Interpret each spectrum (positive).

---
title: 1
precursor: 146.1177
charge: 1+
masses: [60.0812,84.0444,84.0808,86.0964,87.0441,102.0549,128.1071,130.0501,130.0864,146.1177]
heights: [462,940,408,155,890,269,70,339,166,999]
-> Composition C7H16NO2+; not identified further. Estimated probability 1.00. Retention 0.3 min.

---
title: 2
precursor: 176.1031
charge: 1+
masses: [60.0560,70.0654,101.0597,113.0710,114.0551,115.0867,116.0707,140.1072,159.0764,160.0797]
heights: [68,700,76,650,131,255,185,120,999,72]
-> Citrulline, C6H13N3O3, [M+H]+, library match (level 2). SMILES C(N)(=O)NCCCC(N)C(=O)O. Belongs to Carboxylic acids and derivatives. Retention 0.3 min.

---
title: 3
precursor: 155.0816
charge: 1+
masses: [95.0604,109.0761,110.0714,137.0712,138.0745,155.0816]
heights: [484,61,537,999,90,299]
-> Likely formula C7H10N2O2 ([M+H]+, ion C7H11N2O2+). Estimated probability 0.99. Retention 0.3 min.
Ranked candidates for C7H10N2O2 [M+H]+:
- 3-(1-methylimidazol-4-yl)propanoic acid, Cn1cnc(CCC(=O)O)c1, p=0.13
- not listed, p=0.87

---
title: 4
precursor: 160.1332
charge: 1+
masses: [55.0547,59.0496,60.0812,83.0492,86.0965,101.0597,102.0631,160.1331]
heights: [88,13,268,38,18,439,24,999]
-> Composition C8H18NO2+; not identified further. Estimated probability 1.00. Retention 0.3 min.

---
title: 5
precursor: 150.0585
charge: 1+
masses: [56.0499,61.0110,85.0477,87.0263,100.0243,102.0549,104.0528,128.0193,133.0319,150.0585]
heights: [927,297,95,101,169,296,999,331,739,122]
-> Methionine, C5H11NO2S, [M+H]+, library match (level 2). SMILES CSCCC(N)C(=O)O Isomers are not excluded. (Organic acids and derivatives > Carboxylic acids and derivatives). Retention 0.3 min.

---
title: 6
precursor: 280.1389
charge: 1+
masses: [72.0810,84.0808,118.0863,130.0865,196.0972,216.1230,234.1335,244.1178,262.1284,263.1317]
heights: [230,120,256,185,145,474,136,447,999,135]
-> Main product ions: 262.1284 C11H20NO6+, 244.1178 C11H18NO5+, 216.1230 C10H18NO4+, 118.0863 C5H12NO2+. Likely formula C11H21NO7 ([M+H]+, ion C11H22NO7+). Class: Carboxylic acids and derivatives. Estimated probability 0.99. Retention 0.3 min.
Ranked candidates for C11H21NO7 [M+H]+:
- N-(1-Deoxy-1-fructosyl)valine, CC(C)C(NCC1(O)OC(CO)C(O)C1O)C(=O)O, p=0.16
- CC(C)C(NCC(=O)C(O)C(O)C(O)CO)C(=O)O, p=0.08
- N-(1-deoxy-fructopyranos-1-yl)-valine betaine, CC(C)C(NCC1(O)OCC(O)C(O)C1O)C(=O)O, p=0.07
- not listed, p=0.69

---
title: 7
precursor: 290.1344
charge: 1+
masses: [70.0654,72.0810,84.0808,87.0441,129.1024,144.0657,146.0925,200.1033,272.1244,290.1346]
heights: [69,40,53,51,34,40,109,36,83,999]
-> Composition C11H20N3O6+; not identified further. Estimated probability 0.93. Retention 0.3 min.

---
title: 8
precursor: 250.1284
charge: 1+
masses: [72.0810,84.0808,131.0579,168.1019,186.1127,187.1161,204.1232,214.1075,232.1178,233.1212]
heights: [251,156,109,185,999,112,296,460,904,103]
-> Likely formula C10H19NO6 ([M+H]+, ion C10H20NO6+). Class: Carboxylic acids and derivatives. Estimated probability 0.99. Retention 0.3 min.
Ranked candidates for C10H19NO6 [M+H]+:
- CC(C)C(NCC1(O)OCC(O)C1O)C(=O)O (in silico), p=0.14
- CC(C)C(NCC(=O)C(O)C(O)CO)C(=O)O, p=0.13
- O=C(O)CCCCNCC1(O)OCC(O)C1O, p=0.04
- not listed, p=0.69

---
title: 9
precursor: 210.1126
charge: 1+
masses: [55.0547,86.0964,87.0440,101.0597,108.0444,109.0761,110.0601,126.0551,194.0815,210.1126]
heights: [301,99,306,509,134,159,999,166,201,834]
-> Assigned ions: 110.0601 C6H8NO+, 101.0597 C5H9O2+, 87.0440 C4H7O2+. Composition C11H16NO3+; not identified further. Estimated probability 0.99. Retention 0.3 min.

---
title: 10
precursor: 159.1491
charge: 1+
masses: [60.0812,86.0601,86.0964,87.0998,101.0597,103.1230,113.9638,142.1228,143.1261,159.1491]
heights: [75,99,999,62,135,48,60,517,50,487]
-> Fragments: 142.1228 C8H16NO+, 103.1230 C5H15N2+, 86.0964 C5H12N+, 86.0601 C4H8NO+, 60.0812 C3H10N+. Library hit: C3:0 Cadaverine; C8H18N2O; [M+H]+; CCC(=O)NCCCCCN. No standard was run, so an isomer is possible. Retention 0.3 min.

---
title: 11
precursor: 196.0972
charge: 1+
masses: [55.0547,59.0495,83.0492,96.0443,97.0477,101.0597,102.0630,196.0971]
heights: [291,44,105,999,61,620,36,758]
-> Fragments: 101.0597 C5H9O2+, 96.0443 C5H6NO+, 55.0547 C4H7+. Composition C10H14NO3+; not identified further. Estimated probability 0.99. Retention 0.4 min.
Ranked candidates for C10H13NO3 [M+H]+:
- 5-(4-oxo-1-pyridinyl)pentanoic acid, O=C(O)CCCCn1ccc(=O)cc1, p=0.14
- O=C([O-])CCCC[n+]1cccc(O)c1 (in silico), p=0.03
- not listed, p=0.83

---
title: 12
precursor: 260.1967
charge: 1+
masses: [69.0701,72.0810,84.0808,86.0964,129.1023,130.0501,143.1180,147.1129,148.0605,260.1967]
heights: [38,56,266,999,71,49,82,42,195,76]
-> Peaks explained: 86.0964 C5H12N+, 84.0808 C5H10N+. Likely formula C12H25N3O3 ([M+H]+, ion C12H26N3O3+). Class: Carboxylic acids and derivatives. Estimated probability 0.99. Retention 0.4 min.
Ranked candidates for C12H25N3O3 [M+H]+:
- isoleucyl-lysine, CCC(C)C(N)C(=O)NC(CCCCN)C(=O)O, p=0.17
- leucyllysine, CC(C)CC(N)C(=O)NC(CCCCN)C(=O)O, p=0.10
- H-Lys-Leu-OH, CC(C)CC(NC(=O)C(N)CCCCN)C(=O)O, p=0.04
- Lysyl-Isoleucine, CCC(C)C(NC(=O)C(N)CCCCN)C(=O)O, p=0.04
- not listed, p=0.65

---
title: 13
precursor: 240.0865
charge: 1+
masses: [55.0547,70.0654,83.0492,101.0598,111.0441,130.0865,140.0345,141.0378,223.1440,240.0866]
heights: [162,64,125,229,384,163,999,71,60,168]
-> Likely formula C11H13NO5 ([M+H]+, ion C11H14NO5+). Estimated probability 0.92. Retention 0.4 min.

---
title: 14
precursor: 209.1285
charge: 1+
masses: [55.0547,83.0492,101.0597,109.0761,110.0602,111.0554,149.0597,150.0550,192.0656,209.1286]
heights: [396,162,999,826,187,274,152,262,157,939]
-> Ion formula probably C11H17N2O2+. Estimated probability 0.81. Retention 0.4 min.

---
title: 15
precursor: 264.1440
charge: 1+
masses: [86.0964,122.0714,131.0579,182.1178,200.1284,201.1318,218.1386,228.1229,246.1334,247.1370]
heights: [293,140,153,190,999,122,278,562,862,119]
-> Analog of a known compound (CC(C)CC(NC(C=O)C(O)C(O)C(O)CO)C(=O)O); mass difference -30.0106, -CH2O. Formula C11H21NO6, [M+H]+. The scaffold is a hypothesis. Retention 0.4 min.

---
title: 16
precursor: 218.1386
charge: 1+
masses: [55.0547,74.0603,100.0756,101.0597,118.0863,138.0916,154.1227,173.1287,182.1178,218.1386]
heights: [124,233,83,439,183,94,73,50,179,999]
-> Composition C10H20NO4+; not identified further. Estimated probability 1.00. Retention 0.4 min.

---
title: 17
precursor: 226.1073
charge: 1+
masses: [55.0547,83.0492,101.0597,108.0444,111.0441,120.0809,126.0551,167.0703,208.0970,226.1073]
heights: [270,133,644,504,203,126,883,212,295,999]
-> Likely formula C11H15NO4 ([M+H]+, ion C11H16NO4+). Estimated probability 0.84. Retention 0.4 min.

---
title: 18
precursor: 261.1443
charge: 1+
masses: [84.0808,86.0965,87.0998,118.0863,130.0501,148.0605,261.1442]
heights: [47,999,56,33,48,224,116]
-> Characteristic ions: 86.0965 leucine/isoleucine immonium. C11H20N2O5, seen as [M+H]+. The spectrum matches Leu-Glu, CC(C)CC(N)C(=O)NC(CCC(=O)O)C(=O)O (MSI level 2). Isomers are not excluded. Belongs to Organic acids and derivatives > Carboxylic acids and derivatives. Retention 0.4 min.

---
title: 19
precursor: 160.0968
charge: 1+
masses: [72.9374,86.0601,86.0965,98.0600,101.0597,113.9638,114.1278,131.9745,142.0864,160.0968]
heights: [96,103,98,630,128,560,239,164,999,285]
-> Likely formula C7H13NO3 ([M+H]+, ion C7H14NO3+). Estimated probability 0.93. Retention 0.4 min.
Ranked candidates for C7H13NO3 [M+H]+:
- 1-(2,3-dihydroxypropyl)pyrrolidin-2-one, O=C1CCCN1CC(O)CO (in silico), p=0.12
- not listed, p=0.88

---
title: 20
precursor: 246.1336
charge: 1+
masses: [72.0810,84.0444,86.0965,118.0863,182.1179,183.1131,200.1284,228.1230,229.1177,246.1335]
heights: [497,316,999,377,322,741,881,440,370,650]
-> Fragment formulas: 200.1284 C10H18NO3+, 86.0965 C5H12N+, 72.0810 C4H10N+. Composition C11H20NO5+; not identified further. Class: Carboxylic acids and derivatives. Estimated probability 0.95. Retention 0.4 min.

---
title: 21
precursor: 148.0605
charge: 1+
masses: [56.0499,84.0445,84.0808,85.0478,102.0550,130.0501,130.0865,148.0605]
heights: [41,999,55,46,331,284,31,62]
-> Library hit: glutamic acid; C5H9NO4; [M+H]+; NC(CCC(=O)O)C(=O)O. (Organic acids and derivatives > Carboxylic acids and derivatives) Co-elutes with scan 18, which gives this ion as a fragment: possibly formed in the source. Retention 0.4 min.

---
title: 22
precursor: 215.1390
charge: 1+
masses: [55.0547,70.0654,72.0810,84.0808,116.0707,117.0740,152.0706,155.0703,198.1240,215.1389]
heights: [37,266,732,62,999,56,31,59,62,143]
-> Peaks explained: 152.0706 C8H10NO2+, 116.0707 C5H10NO2+, 84.0808 C5H10N+, 72.0810 C4H10N+, 70.0654 C4H8N+, 55.0547 C4H7+. [M+H]+, C10H18N2O3, CC(C)C(N)C(=O)N1CCCC1C(=O)O, Valylproline [level 2]. (Carboxylic acids and derivatives). Retention 0.4 min.

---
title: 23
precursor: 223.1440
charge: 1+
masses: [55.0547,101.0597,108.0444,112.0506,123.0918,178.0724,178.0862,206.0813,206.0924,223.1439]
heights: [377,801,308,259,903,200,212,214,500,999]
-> Assigned ions: 123.0918 C7H11N2+, 101.0597 C5H9O2+, 55.0547 C4H7+. Composition C12H19N2O2+; not identified further. Estimated probability 0.96. Retention 0.4 min.

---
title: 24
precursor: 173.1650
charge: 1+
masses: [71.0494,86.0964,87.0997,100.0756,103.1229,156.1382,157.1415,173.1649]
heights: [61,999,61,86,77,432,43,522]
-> Likely formula C9H20N2O ([M+H]+, ion C9H21N2O+). Class: Carboximidic acids and derivatives. Estimated probability 0.99. Retention 0.5 min.
Ranked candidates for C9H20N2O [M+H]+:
- N-(5-aminopentyl)butanamide, CCCC(=O)NCCCCCN (in silico), p=0.11
- N-(5-aminopentyl)-2-methylpropanamide, CC(C)C(=O)NCCCCCN, p=0.05
- not listed, p=0.84

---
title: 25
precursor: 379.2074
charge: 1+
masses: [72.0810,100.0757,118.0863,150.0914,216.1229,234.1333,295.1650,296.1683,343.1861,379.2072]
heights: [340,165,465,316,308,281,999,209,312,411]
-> Main product ions: 295.1650 C15H23N2O4+, 118.0863 C5H12NO2+, 72.0810 C4H10N+. Likely formula C16H30N2O8 ([M+H]+, ion C16H31N2O8+). Class: Carboxylic acids and derivatives. Estimated probability 0.99. Retention 0.5 min.
Ranked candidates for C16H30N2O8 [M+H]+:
- CC(C)C(NC(=O)C(NCC(=O)C(O)C(O)C(O)CO)C(C)C)C(=O)O (in silico), p=0.11
- not listed, p=0.89

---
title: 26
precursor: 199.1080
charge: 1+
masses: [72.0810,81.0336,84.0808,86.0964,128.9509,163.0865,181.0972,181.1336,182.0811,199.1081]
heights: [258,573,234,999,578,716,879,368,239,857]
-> Ion formula probably C9H15N2O3+. Estimated probability 0.53. Retention 0.5 min.

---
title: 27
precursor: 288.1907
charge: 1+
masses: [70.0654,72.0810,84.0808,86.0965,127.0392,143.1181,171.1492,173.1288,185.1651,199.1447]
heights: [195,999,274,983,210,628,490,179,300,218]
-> Fragment formulas: 86.0965 C5H12N+, 72.0810 C4H10N+. Likely formula C13H25N3O4 ([M+H]+, ion C13H26N3O4+). Estimated probability 0.98. Retention 0.5 min.

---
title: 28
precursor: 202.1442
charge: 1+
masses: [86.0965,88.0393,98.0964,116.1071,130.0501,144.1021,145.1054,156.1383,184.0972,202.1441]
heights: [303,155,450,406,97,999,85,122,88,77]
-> Likely formula C10H19NO3 ([M+H]+, ion C10H20NO3+). Class: Carboxylic acids and derivatives. Estimated probability 0.98. Retention 0.5 min.
Ranked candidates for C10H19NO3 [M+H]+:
- CCC(C)C(NCCC(C)=O)C(=O)O (in silico), p=0.05
- CC(=O)CC(C)NC(C(=O)O)C(C)C, p=0.05
- CC(=O)CCNC(CC(C)C)C(=O)O (in silico), p=0.04
- not listed, p=0.86

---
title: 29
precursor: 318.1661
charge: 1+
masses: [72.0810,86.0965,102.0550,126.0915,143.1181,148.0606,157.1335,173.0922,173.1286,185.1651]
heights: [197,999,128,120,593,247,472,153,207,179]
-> Likely formula C13H23N3O6 ([M+H]+, ion C13H24N3O6+). Class: Polypeptides. Estimated probability 0.98. Retention 0.5 min.

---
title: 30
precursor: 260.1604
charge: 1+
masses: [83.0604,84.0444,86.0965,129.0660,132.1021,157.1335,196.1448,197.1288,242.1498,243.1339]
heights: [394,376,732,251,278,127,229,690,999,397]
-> Likely formula C11H21N3O4 ([M+H]+, ion C11H22N3O4+). Class: Carboxylic acids and derivatives. Estimated probability 1.00. Retention 0.5 min.
Ranked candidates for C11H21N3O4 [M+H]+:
- Gln-Ile, CCC(C)C(NC(=O)C(N)CCC(N)=O)C(=O)O, p=0.10
- Gln-Leu, CC(C)CC(NC(=O)C(N)CCC(N)=O)C(=O)O, p=0.06
- not listed, p=0.84

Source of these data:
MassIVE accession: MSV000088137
